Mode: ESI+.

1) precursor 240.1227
[95.0861:100] C7H11+
[109.1015:67] C8H13+
[93.0704:53] C7H9+
[165.0909:40] C10H13O2+ (C2H5NO2 lost)
[137.0961:30] C9H13O+
[119.0857:27] C9H11+
[240.1232:20] C12H18NO4+ precursor
[67.0549:10] C5H7+
[147.0804:10] C10H11O+ (C2H7NO3 lost)
[107.0858:9] C8H11+
Annotation: The ion is C12H18NO4+. RT 7.7 min.

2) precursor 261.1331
[71.0862:100] C5H11+
[99.0809:73] C6H11O+
[85.0289:16] C4H5O2+
[127.0395:14] C6H7O3+
[237.9084:13]
[97.0289:13] C5H5O2+
[240.0757:13]
[69.0341:12] C4H5O+
[243.1229:11] C12H19O5+ (H2O lost)
[201.0072:9]
Annotation: The ion is C12H21O6+. RT 8.0 min.

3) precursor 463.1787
[463.1787:100] C18H32NaO12+ precursor
[301.1257:85] C12H22NaO7+
[203.0524:14] C6H12NaO6+
[185.0422:12] C6H10NaO5+
[451.2186:3]
[165.9651:3]
[281.8623:3]
[186.1599:3]
[211.9001:3]
[88.0527:3]
Annotation: C18H32NaO12+; most likely C18H32O12 as [M+Na]+. No structure assigned. RT 8.0 min.

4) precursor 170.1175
[170.1175:100] C9H16NO2+ precursor
[97.1017:99] C7H13+ (C2H3NO2 lost)
[125.0963:97] C8H13O+ (CH3NO lost)
[146.9816:87]
[107.0859:86] C8H11+ (CH5NO2 lost)
[128.9712:78]
[83.0861:63] C6H11+ (C3H5NO2 lost)
[142.1226:58] C8H16NO+ (CO lost)
[124.1122:56] C8H14N+ (CH2O2 lost)
[135.0805:48] C9H11O+ (H2O + NH3 lost)
Annotation: The ion is C9H16NO2+. RT 8.1 min.

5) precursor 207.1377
[207.1380:100] C13H19O2+ precursor
[123.1171:70] C9H15+ (C4H4O2 lost)
[85.0290:56] C4H5O2+
[115.9643:32]
[149.0960:22] C10H13O+ (C3H6O lost)
[161.0960:19] C11H13O+ (C2H6O lost)
[109.1015:15] C8H13+ (C5H6O2 lost)
[137.0961:15] C9H13O+ (C4H6O lost)
[189.1274:14] C13H17O+ (H2O lost)
[147.1168:13] C11H15+ (C2H4O2 lost)
Annotation: The ion is C13H19O2+. RT 8.3 min.

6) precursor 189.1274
[189.1276:100] C13H17O+ precursor
[171.1167:30] C13H15+ (H2O lost)
[166.0294:25]
[148.0185:15]
[121.9730:13]
[147.1170:11] C11H15+ (C2H2O lost)
[156.0935:7] C12H12+•
[165.9633:7]
[147.0804:7] C10H11O+ (C3H6 lost)
[145.1012:6] C11H13+ (C2H4O lost)
Annotation: The ion is C13H17O+. RT 8.3 min.

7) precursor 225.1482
[123.1171:100] C9H15+
[85.0290:91] C4H5O2+
[207.1379:38] C13H19O2+ (H2O lost)
[109.1016:15] C8H13+
[201.9933:11]
[149.0960:10] C10H13O+ (C3H8O2 lost)
[81.0703:8] C6H9+
[95.0860:8] C7H11+
[201.9728:7]
[225.1481:6] C13H21O3+ precursor
Annotation: The ion is C13H21O3+. RT 8.3 min.

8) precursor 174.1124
[174.1125:100] C8H16NO3+ precursor
[114.0917:90] C6H12NO+ (C2H4O2 lost)
[71.0862:52] C5H11+
[156.1020:47] C8H14NO2+ (H2O lost)
[148.9771:38]
[130.9666:37]
[69.0706:33] C5H9+
[150.9727:17]
[151.0175:14]
[150.0141:12]
Annotation: The ion is C8H16NO3+. RT 8.8 min.

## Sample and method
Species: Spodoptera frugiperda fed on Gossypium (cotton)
MS platform: Q Exactive
Preparation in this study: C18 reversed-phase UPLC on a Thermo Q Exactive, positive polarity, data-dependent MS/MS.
Material: larval faeces
Method: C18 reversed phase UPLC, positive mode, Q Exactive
Title: Massive Cotton pos gutcontent faeces
